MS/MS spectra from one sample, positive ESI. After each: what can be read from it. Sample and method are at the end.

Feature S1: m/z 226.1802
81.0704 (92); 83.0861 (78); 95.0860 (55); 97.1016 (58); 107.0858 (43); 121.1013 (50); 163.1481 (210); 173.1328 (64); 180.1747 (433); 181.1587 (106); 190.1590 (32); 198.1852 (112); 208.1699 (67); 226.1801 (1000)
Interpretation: Composition C13H24NO2+; not identified further. Eluted at 6.8 min.
Peaks:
  m/z 81.0704 C6H9+
  m/z 83.0861 C6H11+
  m/z 95.0860 C7H11+
  m/z 97.1016 C7H13+
  m/z 107.0858 C8H11+
  m/z 121.1013 C9H13+
  m/z 163.1481 C12H19+
  m/z 173.1328 C13H17+
  m/z 180.1747 C12H22N+
  m/z 181.1587 C12H21O+
  m/z 190.1590 C13H20N+
  m/z 198.1852 C12H24NO+
  m/z 208.1699 C13H22NO+
  m/z 226.1801 precursor

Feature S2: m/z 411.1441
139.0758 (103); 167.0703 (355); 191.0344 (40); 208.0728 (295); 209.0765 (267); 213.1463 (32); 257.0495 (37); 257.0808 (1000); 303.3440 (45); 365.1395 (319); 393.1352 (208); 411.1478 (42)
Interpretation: Likely formula C23H22O7 ([M+H]+, ion C23H23O7+). Eluted at 9.2 min.
Candidates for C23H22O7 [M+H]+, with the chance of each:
  Tephrosin, COc1cc2c(cc1OC)C1(O)C(=O)c3ccc4c(c3OC1CO2)C=CC(C)(C)O4 (0.28)
  alpha-Toxicarol, COc1cc2c(cc1OC)C1C(=O)c3c(O)cc4c(c3OC1CO2)C=CC(C)(C)O4 (0.12)
  [IIN-based: Match], C=C(C)C1Cc2c(ccc3c2OC2COc4cc(OC)c(OC)cc4C2(O)C3=O)O1 (0.09)
  COc1cc2c(cc1OC)C1C(=O)c3ccc4c(c3OC1C(O)O2)C=CC(C)(C)O4 (0.08)
  Sarcolobine, COc1cc2c(cc1OC)C1(O)C(=O)c3ccc4c(c3OC1CO2)C1C(O4)C1(C)C (0.07)
  not listed (0.36)
Peaks:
  m/z 139.0758 C8H11O2+
  m/z 167.0703 C9H11O3+
  m/z 191.0344 C10H7O4+
  m/z 208.0728 C11H12O4+•
  m/z 257.0808 C15H13O4+
  m/z 365.1395 C22H21O5+
  m/z 411.1478 precursor

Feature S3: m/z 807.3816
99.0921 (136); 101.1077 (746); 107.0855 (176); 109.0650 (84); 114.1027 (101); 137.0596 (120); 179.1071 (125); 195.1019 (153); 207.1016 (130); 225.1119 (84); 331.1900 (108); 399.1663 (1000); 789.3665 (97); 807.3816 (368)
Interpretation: Likely formula C42H54N4O12 ([M+H]+, ion C42H55N4O12+). Eluted at 7.1 min.
Peaks:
  m/z 99.0921 C5H11N2+
  m/z 101.1077 C5H13N2+
  m/z 107.0855 C8H11+
  m/z 109.0650 C7H9O+
  m/z 114.1027 C5H12N3+
  m/z 137.0596 C8H9O2+
  m/z 179.1071 C11H15O2+
  m/z 195.1019 C11H15O3+
  m/z 207.1016 C12H15O3+
  m/z 225.1119 C12H17O4+
  m/z 331.1900 C20H27O4+
  m/z 807.3816 precursor

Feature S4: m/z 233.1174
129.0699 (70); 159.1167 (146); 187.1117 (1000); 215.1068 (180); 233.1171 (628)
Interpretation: Composition C14H17O3+; not identified further. Eluted at 6.5 min.
Candidates, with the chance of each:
  fraxinellone, CC1=C2C(=O)OC(c3ccoc3)C2(C)CCC1 as [M+H]+ (0.12)
  orobanchol ABC-rings, CC1(C)CCCC2=C1C1OC(=O)C(=CO)C1C2O as [M+H-H2O]+ (0.05)
  not listed (0.83)
Peaks:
  m/z 129.0699 C10H9+
  m/z 159.1167 C12H15+
  m/z 187.1117 C13H15O+
  m/z 215.1068 C14H15O2+
  m/z 233.1171 precursor

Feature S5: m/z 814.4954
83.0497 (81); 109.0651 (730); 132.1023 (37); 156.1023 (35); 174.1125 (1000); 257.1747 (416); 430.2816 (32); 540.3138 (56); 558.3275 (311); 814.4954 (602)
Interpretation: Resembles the [M+H]+ spectrum of Turimycin H-5 (COC1C(O)CC(=O)OC(C)CC=CC=CC(O)C(C)CC(CC=O)C1OC1OC(C)C(OC2CC(C)(O)C(OC(=O)CC(C)C)C(C)O2)C(N(C)C)C1O, m/z 786.4634); the precursor differs by +C2H4. 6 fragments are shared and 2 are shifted. Formula C42H71NO14, [M+H]+. Eluted at 7.3 min.
Peaks:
  m/z 83.0497 C5H7O+
  m/z 109.0651 C7H9O+
  m/z 156.1023 C8H14NO2+
  m/z 174.1125 C8H16NO3+
  m/z 257.1747 C14H25O4+
  m/z 558.3275 C28H48NO10+
  m/z 814.4954 precursor

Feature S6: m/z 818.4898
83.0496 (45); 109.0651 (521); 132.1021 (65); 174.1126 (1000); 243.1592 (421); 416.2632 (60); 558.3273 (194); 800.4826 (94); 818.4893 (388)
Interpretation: Likely formula C41H71NO15 ([M+H]+, ion C41H72NO15+). Eluted at 6.9 min.
Peaks:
  m/z 83.0496 C5H7O+
  m/z 109.0651 C7H9O+
  m/z 132.1021 C6H14NO2+
  m/z 174.1126 C8H16NO3+
  m/z 243.1592 C13H23O4+
  m/z 558.3273 C28H48NO10+
  m/z 818.4893 precursor

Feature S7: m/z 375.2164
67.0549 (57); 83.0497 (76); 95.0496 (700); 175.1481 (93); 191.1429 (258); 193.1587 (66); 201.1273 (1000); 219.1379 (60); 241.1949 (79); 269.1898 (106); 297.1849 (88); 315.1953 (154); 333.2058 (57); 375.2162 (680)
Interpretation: Composition C22H31O5+; not identified further. Likely class: Prenol lipids. Eluted at 9.2 min.
Peaks:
  m/z 67.0549 C5H7+
  m/z 83.0497 C5H7O+
  m/z 95.0496 C6H7O+
  m/z 175.1481 C13H19+
  m/z 191.1429 C13H19O+
  m/z 193.1587 C13H21O+
  m/z 201.1273 C14H17O+
  m/z 219.1379 C14H19O2+
  m/z 241.1949 C18H25+
  m/z 269.1898 C19H25O+
  m/z 297.1849 C20H25O2+
  m/z 315.1953 C20H27O3+
  m/z 333.2058 C20H29O4+
  m/z 375.2162 precursor

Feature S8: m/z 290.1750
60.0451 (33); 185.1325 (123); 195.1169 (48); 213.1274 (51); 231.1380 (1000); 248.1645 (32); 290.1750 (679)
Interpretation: Composition C17H24NO3+; not identified further. Eluted at 7.9 min.
Peaks:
  m/z 185.1325 C14H17+
  m/z 195.1169 C15H15+
  m/z 213.1274 C15H17O+
  m/z 231.1380 C15H19O2+
  m/z 290.1750 precursor

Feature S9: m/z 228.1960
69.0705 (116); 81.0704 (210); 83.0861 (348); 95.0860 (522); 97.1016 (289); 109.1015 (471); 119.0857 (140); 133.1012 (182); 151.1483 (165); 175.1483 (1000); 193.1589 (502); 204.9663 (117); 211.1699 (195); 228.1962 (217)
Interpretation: Composition C13H26NO2+; not identified further. Likely class: Fatty Acyls. Eluted at 7.6 min.
Peaks:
  m/z 69.0705 C5H9+
  m/z 81.0704 C6H9+
  m/z 83.0861 C6H11+
  m/z 95.0860 C7H11+
  m/z 97.1016 C7H13+
  m/z 109.1015 C8H13+
  m/z 119.0857 C9H11+
  m/z 133.1012 C10H13+
  m/z 151.1483 C11H19+
  m/z 175.1483 C13H19+
  m/z 193.1589 C13H21O+
  m/z 211.1699 C13H23O2+
  m/z 228.1962 precursor

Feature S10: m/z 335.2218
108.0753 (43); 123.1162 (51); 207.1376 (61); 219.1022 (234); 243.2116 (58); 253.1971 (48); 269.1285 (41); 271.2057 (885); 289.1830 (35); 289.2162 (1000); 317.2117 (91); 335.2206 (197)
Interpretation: Likely formula C20H30O4 ([M+H]+, ion C20H31O4+). Eluted at 8.2 min.
Candidates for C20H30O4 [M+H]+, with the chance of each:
  Agathic acid, C=C1CCC2C(C)(C(=O)O)CCCC2(C)C1CCC(C)=CC(=O)O (0.45)
  C=CC1(C)CC(O)C2(CCC3C(C)(C(=O)O)CCCC3(C)C2=O)C1 (0.11)
  CC1(C(=O)O)CCCC2(C)C3CCC4CC3(CCC12)CC4C(=O)O (0.07)
  not listed (0.37)
Peaks:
  m/z 123.1162 C9H15+
  m/z 207.1376 C13H19O2+
  m/z 219.1022 C13H15O3+
  m/z 243.2116 C18H27+
  m/z 271.2057 C19H27O+
  m/z 289.2162 C19H29O2+
  m/z 317.2117 C20H29O3+
  m/z 335.2206 precursor

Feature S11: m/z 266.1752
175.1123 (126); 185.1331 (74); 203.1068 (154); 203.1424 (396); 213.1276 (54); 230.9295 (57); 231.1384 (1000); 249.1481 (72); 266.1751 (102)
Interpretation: Likely formula C15H20O3 ([M+NH4]+, ion C15H24NO3+). Eluted at 7.5 min.
Peaks:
  m/z 175.1123 C12H15O+
  m/z 185.1331 C14H17+
  m/z 203.1068 C13H15O2+
  m/z 203.1424 C14H19O+
  m/z 213.1276 C15H17O+
  m/z 231.1384 C15H19O2+
  m/z 249.1481 C15H21O3+
  m/z 266.1751 precursor

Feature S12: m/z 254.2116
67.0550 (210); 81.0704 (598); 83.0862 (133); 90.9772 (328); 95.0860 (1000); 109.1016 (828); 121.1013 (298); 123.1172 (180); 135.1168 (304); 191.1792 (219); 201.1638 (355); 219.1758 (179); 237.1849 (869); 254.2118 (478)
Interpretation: Composition C15H28NO2+; not identified further. Eluted at 8.7 min.
Peaks:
  m/z 67.0550 C5H7+
  m/z 81.0704 C6H9+
  m/z 83.0862 C6H11+
  m/z 95.0860 C7H11+
  m/z 109.1016 C8H13+
  m/z 121.1013 C9H13+
  m/z 123.1172 C9H15+
  m/z 135.1168 C10H15+
  m/z 191.1792 C14H23+
  m/z 201.1638 C15H21+
  m/z 237.1849 C15H25O2+
  m/z 254.2118 precursor

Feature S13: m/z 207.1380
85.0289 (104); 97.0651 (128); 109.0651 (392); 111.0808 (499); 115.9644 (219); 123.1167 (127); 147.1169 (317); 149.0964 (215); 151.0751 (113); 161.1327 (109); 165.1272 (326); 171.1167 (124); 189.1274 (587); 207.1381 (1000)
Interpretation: Composition C13H19O2+; not identified further. Eluted at 6.8 min.
Peaks:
  m/z 85.0289 C4H5O2+
  m/z 97.0651 C6H9O+
  m/z 109.0651 C7H9O+
  m/z 111.0808 C7H11O+
  m/z 123.1167 C9H15+
  m/z 147.1169 C11H15+
  m/z 149.0964 C10H13O+
  m/z 151.0751 C9H11O2+
  m/z 161.1327 C12H17+
  m/z 165.1272 C11H17O+
  m/z 171.1167 C13H15+
  m/z 189.1274 C13H17O+
  m/z 207.1381 precursor

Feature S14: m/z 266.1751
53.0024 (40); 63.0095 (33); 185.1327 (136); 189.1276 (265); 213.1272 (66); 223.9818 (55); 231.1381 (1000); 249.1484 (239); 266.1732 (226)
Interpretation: Composition C15H24NO3+; not identified further. Eluted at 7.0 min.
Peaks:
  m/z 185.1327 C14H17+
  m/z 189.1276 C13H17O+
  m/z 213.1272 C15H17O+
  m/z 231.1381 C15H19O2+
  m/z 249.1484 C15H21O3+
  m/z 266.1732 precursor

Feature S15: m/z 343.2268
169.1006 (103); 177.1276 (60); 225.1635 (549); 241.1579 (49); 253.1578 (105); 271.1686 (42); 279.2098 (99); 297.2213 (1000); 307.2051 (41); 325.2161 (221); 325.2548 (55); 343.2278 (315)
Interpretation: Composition C22H31O3+; not identified further. Eluted at 8.4 min.
Peaks:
  m/z 169.1006 C13H13+
  m/z 177.1276 C12H17O+
  m/z 225.1635 C17H21+
  m/z 271.1686 C18H23O2+
  m/z 297.2213 C21H29O+
  m/z 307.2051 C22H27O+
  m/z 325.2161 C22H29O2+
  m/z 343.2278 precursor

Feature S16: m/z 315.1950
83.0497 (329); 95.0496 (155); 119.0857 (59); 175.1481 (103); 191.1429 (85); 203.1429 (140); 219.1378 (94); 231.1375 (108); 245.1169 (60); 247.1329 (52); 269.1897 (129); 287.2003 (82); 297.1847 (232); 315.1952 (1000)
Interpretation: Composition C20H27O3+; not identified further. Eluted at 9.2 min.
Peaks:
  m/z 83.0497 C5H7O+
  m/z 95.0496 C6H7O+
  m/z 119.0857 C9H11+
  m/z 175.1481 C13H19+
  m/z 191.1429 C13H19O+
  m/z 203.1429 C14H19O+
  m/z 219.1378 C14H19O2+
  m/z 231.1375 C15H19O2+
  m/z 245.1169 C15H17O3+
  m/z 247.1329 C15H19O3+
  m/z 269.1897 C19H25O+
  m/z 287.2003 C19H27O2+
  m/z 297.1847 C20H25O2+
  m/z 315.1952 precursor

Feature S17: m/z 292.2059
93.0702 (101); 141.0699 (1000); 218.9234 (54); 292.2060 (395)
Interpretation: Composition C21H26N+; not identified further. Likely class: Naphthalenes. Eluted at 7.7 min.
Peaks:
  m/z 93.0702 C7H9+
  m/z 141.0699 C11H9+
  m/z 292.2060 precursor

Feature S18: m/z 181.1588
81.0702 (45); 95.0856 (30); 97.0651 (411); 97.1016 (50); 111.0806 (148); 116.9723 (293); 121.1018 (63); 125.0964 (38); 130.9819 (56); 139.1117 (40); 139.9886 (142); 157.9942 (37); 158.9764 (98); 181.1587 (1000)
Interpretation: Composition C12H21O+; not identified further. Eluted at 9.1 min.
Peaks:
  m/z 81.0702 C6H9+
  m/z 95.0856 C7H11+
  m/z 97.0651 C6H9O+
  m/z 97.1016 C7H13+
  m/z 111.0806 C7H11O+
  m/z 121.1018 C9H13+
  m/z 125.0964 C8H13O+
  m/z 139.1117 C9H15O+
  m/z 181.1587 precursor

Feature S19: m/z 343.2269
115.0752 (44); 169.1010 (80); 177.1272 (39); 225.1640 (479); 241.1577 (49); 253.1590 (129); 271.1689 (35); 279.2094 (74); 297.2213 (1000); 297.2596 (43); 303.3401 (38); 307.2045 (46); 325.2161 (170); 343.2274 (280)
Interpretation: Composition C22H31O3+; not identified further. Eluted at 7.6 min.
Peaks:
  m/z 115.0752 C6H11O2+
  m/z 169.1010 C13H13+
  m/z 225.1640 C17H21+
  m/z 253.1590 C18H21O+
  m/z 297.2213 C21H29O+
  m/z 325.2161 C22H29O2+
  m/z 343.2274 precursor

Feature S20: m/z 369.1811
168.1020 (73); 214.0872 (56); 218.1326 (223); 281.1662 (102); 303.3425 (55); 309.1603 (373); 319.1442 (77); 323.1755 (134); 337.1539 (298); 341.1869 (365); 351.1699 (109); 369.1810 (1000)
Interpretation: Likely formula C21H24N2O4 ([M+H]+, ion C21H25N2O4+). Eluted at 7.6 min.
Peaks:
  m/z 168.1020 C9H14NO2+
  m/z 214.0872 C13H12NO2+
  m/z 309.1603 C19H21N2O2+
  m/z 319.1442 C20H19N2O2+
  m/z 323.1755 C20H23N2O2+
  m/z 341.1869 C20H25N2O3+
  m/z 351.1699 C21H23N2O3+
  m/z 369.1810 precursor

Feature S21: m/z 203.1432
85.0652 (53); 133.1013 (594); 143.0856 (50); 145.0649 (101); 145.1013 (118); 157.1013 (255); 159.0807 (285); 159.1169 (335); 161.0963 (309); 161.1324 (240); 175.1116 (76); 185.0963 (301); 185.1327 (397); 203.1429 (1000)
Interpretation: Composition C14H19O+; not identified further. May be an in-source fragment. Eluted at 7.5 min.
Peaks:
  m/z 85.0652 C5H9O+
  m/z 133.1013 C10H13+
  m/z 143.0856 C11H11+
  m/z 145.0649 C10H9O+
  m/z 145.1013 C11H13+
  m/z 157.1013 C12H13+
  m/z 159.0807 C11H11O+
  m/z 159.1169 C12H15+
  m/z 161.0963 C11H13O+
  m/z 161.1324 C12H17+
  m/z 175.1116 C12H15O+
  m/z 185.1327 C14H17+
  m/z 203.1429 precursor

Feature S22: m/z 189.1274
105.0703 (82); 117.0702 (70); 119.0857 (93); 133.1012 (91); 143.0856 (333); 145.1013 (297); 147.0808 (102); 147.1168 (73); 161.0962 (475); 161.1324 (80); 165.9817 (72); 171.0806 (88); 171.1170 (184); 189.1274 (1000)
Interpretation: Composition C13H17O+; not identified further. Eluted at 7.9 min.
Peaks:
  m/z 105.0703 C8H9+
  m/z 117.0702 C9H9+
  m/z 119.0857 C9H11+
  m/z 133.1012 C10H13+
  m/z 143.0856 C11H11+
  m/z 145.1013 C11H13+
  m/z 147.0808 C10H11O+
  m/z 147.1168 C11H15+
  m/z 161.0962 C11H13O+
  m/z 161.1324 C12H17+
  m/z 171.1170 C13H15+
  m/z 189.1274 precursor

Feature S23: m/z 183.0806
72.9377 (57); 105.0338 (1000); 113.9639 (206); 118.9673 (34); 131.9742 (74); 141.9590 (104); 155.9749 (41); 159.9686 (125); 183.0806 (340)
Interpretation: [M+H]+ of C13H10O: Benzophenone, O=C(c1ccccc1)c1ccccc1. Eluted at 9.1 min.
Candidates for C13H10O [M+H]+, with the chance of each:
  Benzophenone, O=C(c1ccccc1)c1ccccc1 (0.92)
  not listed (0.08)
Peaks:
  m/z 105.0338 C7H5O+ benzoyl
  m/z 183.0806 precursor

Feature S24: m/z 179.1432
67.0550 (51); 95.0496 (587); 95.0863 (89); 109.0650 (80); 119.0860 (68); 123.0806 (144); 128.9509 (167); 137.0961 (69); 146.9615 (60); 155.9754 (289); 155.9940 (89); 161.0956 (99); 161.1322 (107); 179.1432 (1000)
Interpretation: Composition C12H19O+; not identified further. Eluted at 8.9 min.
Candidates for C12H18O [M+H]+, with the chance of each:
  CCCCCCCC1=CC=CC1=O (in silico) (0.07)
  3a,7,7-trimethyl-4,5,6,7a-tetrahydroinden-1-one, CC1(C)CCCC2(C)C=CC(=O)C12 (0.03)
  not listed (0.90)
Peaks:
  m/z 67.0550 C5H7+
  m/z 95.0496 C6H7O+
  m/z 95.0863 C7H11+
  m/z 109.0650 C7H9O+
  m/z 119.0860 C9H11+
  m/z 123.0806 C8H11O+
  m/z 137.0961 C9H13O+
  m/z 161.1322 C12H17+
  m/z 179.1432 precursor

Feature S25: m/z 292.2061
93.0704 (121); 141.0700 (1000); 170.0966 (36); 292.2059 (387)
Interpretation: Composition C21H26N+; not identified further. Likely class: Naphthalenes. Eluted at 8.3 min.
Peaks:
  m/z 93.0704 C7H9+
  m/z 141.0700 C11H9+
  m/z 292.2059 precursor

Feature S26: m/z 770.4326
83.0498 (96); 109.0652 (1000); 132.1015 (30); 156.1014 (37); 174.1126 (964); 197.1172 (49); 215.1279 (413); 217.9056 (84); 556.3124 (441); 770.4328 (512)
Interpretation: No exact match. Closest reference: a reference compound, COC1C(O)CC(=O)OC(C)C=CC=CCC(=O)C(C)CC(CC=O)C1OC1OC(C)C(OC2CC(C)(O)C(OC(=O)CC(C)C)C(C)O2)C(N(C)C)C1O ([M+H]+ 784.4478), shifted by -14.0157 (-CH2). 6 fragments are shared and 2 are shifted. Ion C39H64NO14+, neutral C39H63NO14. The link is tentative. Eluted at 6.4 min.
Peaks:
  m/z 83.0498 C5H7O+
  m/z 109.0652 C7H9O+
  m/z 132.1015 C6H14NO2+
  m/z 156.1014 C8H14NO2+
  m/z 174.1126 C8H16NO3+
  m/z 215.1279 C11H19O4+
  m/z 556.3124 C28H46NO10+
  m/z 770.4328 precursor

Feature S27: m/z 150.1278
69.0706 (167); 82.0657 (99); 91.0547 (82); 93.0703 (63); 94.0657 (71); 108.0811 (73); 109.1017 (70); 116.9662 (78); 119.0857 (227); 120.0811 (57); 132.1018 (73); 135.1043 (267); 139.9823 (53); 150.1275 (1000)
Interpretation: Composition C10H16N+; not identified further. Eluted at 6.7 min.
Peaks:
  m/z 69.0706 C5H9+
  m/z 82.0657 C5H8N+
  m/z 91.0547 C7H7+
  m/z 93.0703 C7H9+
  m/z 94.0657 C6H8N+
  m/z 108.0811 C7H10N+
  m/z 109.1017 C8H13+
  m/z 119.0857 C9H11+
  m/z 120.0811 C8H10N+
  m/z 135.1043 C9H13N+•
  m/z 150.1275 precursor

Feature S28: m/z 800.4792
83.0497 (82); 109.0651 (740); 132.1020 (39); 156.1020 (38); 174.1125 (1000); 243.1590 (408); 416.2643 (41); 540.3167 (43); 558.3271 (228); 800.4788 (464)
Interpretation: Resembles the [M+H]+ spectrum of Turimycin H-5 (COC1C(O)CC(=O)OC(C)CC=CC=CC(O)C(C)CC(CC=O)C1OC1OC(C)C(OC2CC(C)(O)C(OC(=O)CC(C)C)C(C)O2)C(N(C)C)C1O, m/z 786.4634); the precursor differs by +CH2. (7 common, 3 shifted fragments) Likely C41H69NO14, observed as [M+H]+. Likely change: one more CH2 (methylated form or homolog). Eluted at 6.9 min.
Peaks:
  m/z 83.0497 C5H7O+
  m/z 109.0651 C7H9O+
  m/z 156.1020 C8H14NO2+
  m/z 174.1125 C8H16NO3+
  m/z 243.1590 C13H23O4+
  m/z 540.3167 C28H46NO9+
  m/z 558.3271 C28H48NO10+
  m/z 800.4788 precursor

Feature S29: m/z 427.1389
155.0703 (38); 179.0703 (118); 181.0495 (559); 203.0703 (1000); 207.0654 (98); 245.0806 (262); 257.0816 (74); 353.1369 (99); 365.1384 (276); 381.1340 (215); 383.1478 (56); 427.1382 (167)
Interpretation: Composition C23H23O8+; not identified further. Eluted at 7.1 min.
Peaks:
  m/z 179.0703 C10H11O3+
  m/z 181.0495 C9H9O4+
  m/z 203.0703 C12H11O3+
  m/z 207.0654 C11H11O4+
  m/z 245.0806 C14H13O4+
  m/z 257.0816 C15H13O4+
  m/z 365.1384 C22H21O5+
  m/z 381.1340 C22H21O6+
  m/z 427.1382 precursor

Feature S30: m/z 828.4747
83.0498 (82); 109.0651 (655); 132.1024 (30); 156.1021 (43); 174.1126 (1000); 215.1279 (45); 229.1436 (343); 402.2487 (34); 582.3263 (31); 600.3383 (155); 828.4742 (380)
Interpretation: C42H69NO15, seen as [M+H]+. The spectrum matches josamycin, COC1C(OC(C)=O)CC(=O)OC(C)CC=CC=CC(O)C(C)CC(CC=O)C1OC1OC(C)C(OC2CC(C)(O)C(OC(=O)CC(C)C)C(C)O2)C(N(C)C)C1O (MSI level 2). Eluted at 6.6 min.
Peaks:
  m/z 83.0498 C5H7O+
  m/z 109.0651 C7H9O+
  m/z 132.1024 C6H14NO2+
  m/z 156.1021 C8H14NO2+
  m/z 174.1126 C8H16NO3+
  m/z 229.1436 C12H21O4+
  m/z 402.2487 C20H36NO7+
  m/z 582.3263 C30H48NO10+
  m/z 600.3383 C30H50NO11+
  m/z 828.4742 precursor

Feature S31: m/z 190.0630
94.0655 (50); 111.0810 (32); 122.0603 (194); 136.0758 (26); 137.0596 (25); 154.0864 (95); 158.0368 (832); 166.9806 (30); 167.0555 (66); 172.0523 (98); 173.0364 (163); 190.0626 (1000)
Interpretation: Composition C8H13ClNO2+; not identified further. Eluted at 7.0 min.
Peaks:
  m/z 94.0655 C6H8N+
  m/z 122.0603 C7H8NO+
  m/z 154.0864 C8H12NO2+
  m/z 158.0368 C7H9ClNO+
  m/z 172.0523 C8H11ClNO+
  m/z 173.0364 C8H10ClO2+
  m/z 190.0626 precursor

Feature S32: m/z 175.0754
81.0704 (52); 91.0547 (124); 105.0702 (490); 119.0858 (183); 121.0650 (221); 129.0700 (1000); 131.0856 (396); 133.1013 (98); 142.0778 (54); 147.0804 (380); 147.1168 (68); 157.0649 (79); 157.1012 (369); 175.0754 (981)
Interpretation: Composition C11H11O2+; not identified further. Eluted at 7.9 min.
Peaks:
  m/z 91.0547 C7H7+
  m/z 105.0702 C8H9+
  m/z 119.0858 C9H11+
  m/z 121.0650 C8H9O+
  m/z 129.0700 C10H9+
  m/z 131.0856 C10H11+
  m/z 147.0804 C10H11O+
  m/z 157.0649 C11H9O+
  m/z 175.0754 precursor

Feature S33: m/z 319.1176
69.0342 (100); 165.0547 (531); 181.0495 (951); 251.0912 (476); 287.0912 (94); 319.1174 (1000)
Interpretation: [M+H]+ of Dechlorogriseofulvin (C17H18O6); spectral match. COC1=CC(=O)CC(C)C12Oc1cc(OC)cc(OC)c1C2=O. Eluted at 6.9 min.
Peaks:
  m/z 69.0342 C4H5O+
  m/z 165.0547 C9H9O3+
  m/z 181.0495 C9H9O4+
  m/z 251.0912 C13H15O5+
  m/z 287.0912 C16H15O5+
  m/z 319.1174 precursor

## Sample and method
Acquired on: Q Exactive HF
Preparation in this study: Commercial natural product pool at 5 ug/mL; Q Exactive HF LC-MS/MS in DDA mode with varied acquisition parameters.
Sample: method: DDA, NCE 20; material: commercial natural products pool; dose: 5 ug/mL
Study: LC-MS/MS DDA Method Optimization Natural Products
Tags: Natural compounds, Parameters, DDA
